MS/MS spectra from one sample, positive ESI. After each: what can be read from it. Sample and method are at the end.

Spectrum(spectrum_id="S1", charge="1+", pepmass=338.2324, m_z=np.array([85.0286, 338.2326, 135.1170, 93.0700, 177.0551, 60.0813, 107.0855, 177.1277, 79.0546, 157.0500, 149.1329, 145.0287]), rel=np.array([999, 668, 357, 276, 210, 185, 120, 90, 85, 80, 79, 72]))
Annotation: The ion is C19H32NO4+. Eluted at 258 s.
Peak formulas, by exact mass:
- 60.0813: C3H10N+
- 79.0546: C6H7+
- 85.0286: C4H5O2+
- 93.0700: C7H9+
- 107.0855: C8H11+
- 135.1170: C10H15+
- 145.0287: C9H5O2+
- 149.1329: C11H17+
- 157.0500: C7H9O4+
- 177.0551: C10H9O3+
- 177.1277: C12H17O+
- 338.2326: C19H32NO4+ precursor

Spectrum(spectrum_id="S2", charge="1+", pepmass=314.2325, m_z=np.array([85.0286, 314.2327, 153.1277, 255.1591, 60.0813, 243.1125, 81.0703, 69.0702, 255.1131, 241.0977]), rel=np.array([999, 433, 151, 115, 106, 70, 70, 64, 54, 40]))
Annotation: [M+H]+ of CAR 10:1, C17H31NO4 (rule-based lipid annotation). The chain is known only by its carbons and double bonds. Eluted at 243 s.
Peak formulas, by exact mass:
- 60.0813: C3H10N+
- 69.0702: C5H9+
- 81.0703: C6H9+
- 85.0286: C4H5O2+
- 153.1277: C10H17O+
- 255.1591: C14H23O4+ (C3H9N lost)
- 314.2327: C17H32NO4+ precursor

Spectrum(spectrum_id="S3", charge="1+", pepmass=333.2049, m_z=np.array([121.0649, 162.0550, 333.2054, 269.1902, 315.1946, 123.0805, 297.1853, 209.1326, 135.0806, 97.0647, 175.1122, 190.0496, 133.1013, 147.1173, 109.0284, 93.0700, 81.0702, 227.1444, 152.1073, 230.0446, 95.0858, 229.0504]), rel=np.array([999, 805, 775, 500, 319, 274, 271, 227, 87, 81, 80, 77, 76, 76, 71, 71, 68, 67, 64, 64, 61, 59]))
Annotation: Likely formula C20H28O4 ([M+H]+, ion C20H29O4+). Likely class: Steroids and steroid derivatives. Eluted at 267 s.
Chance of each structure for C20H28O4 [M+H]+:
- 11b-Hydroxyprogesterone, CC12CCC(=O)C=C1CCC1C2C(O)CC2(C)C(C(=O)O)CCC12 (0.47)
- CC12CCC(=O)C=C1CCC1C2C(C(=O)O)CC2(C)C(O)CCC12 (0.06)
- CC12CCCC1C1CCC3=CC(=O)C(C(=O)O)CC3(C)C1C(O)C2 (0.05)
- CC12CCC3C(CCC4=CC(=O)CCC43CO)C1CCC2C(=O)O (0.05)
- CC12CCC(=O)C=C1C(O)CC1C2CCC2(C)C(C(=O)O)CCC12 (0.04)
- something else (0.33)
Peak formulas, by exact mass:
- 81.0702: C6H9+
- 93.0700: C7H9+
- 95.0858: C7H11+
- 97.0647: C6H9O+
- 109.0284: C6H5O2+
- 121.0649: C8H9O+
- 123.0805: C8H11O+
- 133.1013: C10H13+
- 135.0806: C9H11O+
- 147.1173: C11H15+
- 175.1122: C12H15O+
- 227.1444: C16H19O+
- 269.1902: C19H25O+ (CH2O2 + H2O lost)
- 297.1853: C20H25O2+ (2 H2O lost)
- 333.2054: C20H29O4+ precursor

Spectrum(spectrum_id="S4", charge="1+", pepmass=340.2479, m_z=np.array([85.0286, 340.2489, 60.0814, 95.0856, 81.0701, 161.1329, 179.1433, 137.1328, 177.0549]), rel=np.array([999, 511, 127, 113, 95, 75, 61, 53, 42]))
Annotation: CAR 12:2, C19H33NO4, [M+H]+; acylcarnitine by its class-specific fragments. Eluted at 275 s.
Peak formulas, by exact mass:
- 60.0814: C3H10N+
- 81.0701: C6H9+
- 85.0286: C4H5O2+
- 95.0856: C7H11+
- 137.1328: C10H17+
- 161.1329: C12H17+
- 177.0549: C10H9O3+
- 179.1433: C12H19O+
- 340.2489: C19H34NO4+ precursor

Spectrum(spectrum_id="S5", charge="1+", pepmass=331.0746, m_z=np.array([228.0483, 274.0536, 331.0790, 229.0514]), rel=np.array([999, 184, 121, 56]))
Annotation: Ion formula probably C16H15N2O4S+. Likely class: Carboxylic acids and derivatives. Eluted at 256 s.
Chance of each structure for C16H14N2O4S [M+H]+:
- CC(C(=O)NCC(=O)O)c1ccc2oc(-c3cccs3)nc2c1 (in silico) (0.12)
- something else (0.88)
Peak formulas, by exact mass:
- 228.0483: C13H10NOS+
- 274.0536: C14H12NO3S+ (C2H3NO lost)
- 331.0790: C16H15N2O4S+ precursor

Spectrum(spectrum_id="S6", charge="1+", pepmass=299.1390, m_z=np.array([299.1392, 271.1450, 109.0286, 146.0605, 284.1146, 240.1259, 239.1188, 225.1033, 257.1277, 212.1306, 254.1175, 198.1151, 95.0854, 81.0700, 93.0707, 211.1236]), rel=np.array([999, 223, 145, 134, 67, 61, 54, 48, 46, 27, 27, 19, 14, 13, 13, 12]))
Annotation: Level 4: C17H19N2O3+. Eluted at 243 s.
Peak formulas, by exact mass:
- 81.0700: C6H9+
- 93.0707: C7H9+
- 95.0854: C7H11+
- 109.0286: C6H5O2+
- 146.0605: C9H8NO+
- 211.1236: C14H15N2+ (C3H4O3 lost)
- 212.1306: C14H16N2+•
- 225.1033: C14H13N2O+ (C3H6O2 lost)
- 239.1188: C15H15N2O+ (C2H4O2 lost)
- 240.1259: C15H16N2O+•
- 254.1175: C16H16NO2+ (CH3NO lost)
- 271.1450: C16H19N2O2+ (CO lost)
- 299.1392: C17H19N2O3+ precursor

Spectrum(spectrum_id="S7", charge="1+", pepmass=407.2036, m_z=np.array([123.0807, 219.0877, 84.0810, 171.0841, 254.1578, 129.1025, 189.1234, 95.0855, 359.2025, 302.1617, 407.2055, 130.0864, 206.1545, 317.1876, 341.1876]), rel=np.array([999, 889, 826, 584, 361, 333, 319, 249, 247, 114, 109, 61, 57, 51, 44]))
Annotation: Likely formula C18H34N2O4S2 ([M+H]+, ion C18H35N2O4S2+). Likely class: Carboxylic acids and derivatives. Eluted at 248 s.
Chance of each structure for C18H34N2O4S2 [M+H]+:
- CSCCC(CCCCC(=O)NCCCCC(NC(C)=O)C(=O)O)SC (in silico) (0.12)
- something else (0.88)
Peak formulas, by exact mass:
- 84.0810: C5H10N+
- 95.0855: C7H11+
- 123.0807: C8H11O+
- 129.1025: C6H13N2O+
- 130.0864: C6H12NO2+
- 171.0841: C9H15OS+
- 189.1234: C8H17N2O3+
- 206.1545: C13H20NO+
- 219.0877: C10H19OS2+
- 254.1578: C14H24NOS+
- 302.1617: C15H28NOS2+
- 407.2055: C18H35N2O4S2+ precursor

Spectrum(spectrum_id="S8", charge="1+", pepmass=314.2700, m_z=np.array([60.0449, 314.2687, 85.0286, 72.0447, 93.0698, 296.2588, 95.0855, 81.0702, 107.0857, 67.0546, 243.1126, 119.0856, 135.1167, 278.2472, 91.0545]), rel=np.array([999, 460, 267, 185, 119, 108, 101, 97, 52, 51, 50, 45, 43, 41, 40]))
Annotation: The ion is C18H36NO3+. Eluted at 271 s.
Chance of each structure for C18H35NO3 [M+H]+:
- 12-[5-hydroxy-6-(hydroxymethyl)piperidin-2-yl]dodecan-2-one, CC(=O)CCCCCCCCCCC1CCC(O)C(CO)N1 (0.06)
- Prosopinine, CCC(=O)CCCCCCCCCC1CCC(O)C(CO)N1 (0.05)
- 12-[5-hydroxy-6-(hydroxymethyl)piperidin-2-yl]dodecan-6-one, CCCCCC(=O)CCCCCCC1CCC(O)C(CO)N1 (0.04)
- something else (0.85)
Peak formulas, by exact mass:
- 60.0449: C2H6NO+
- 67.0546: C5H7+
- 72.0447: C3H6NO+
- 81.0702: C6H9+
- 85.0286: C4H5O2+
- 91.0545: C7H7+
- 93.0698: C7H9+
- 95.0855: C7H11+
- 107.0857: C8H11+
- 119.0856: C9H11+
- 135.1167: C10H15+
- 278.2472: C18H32NO+ (2 H2O lost)
- 296.2588: C18H34NO2+ (H2O lost)
- 314.2687: C18H36NO3+ precursor

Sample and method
Organism or sample type: Mus musculus
Instrument: Q Exactive
This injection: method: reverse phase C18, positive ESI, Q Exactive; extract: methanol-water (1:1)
Data set: ABX 3D Mouse Plates 1-16
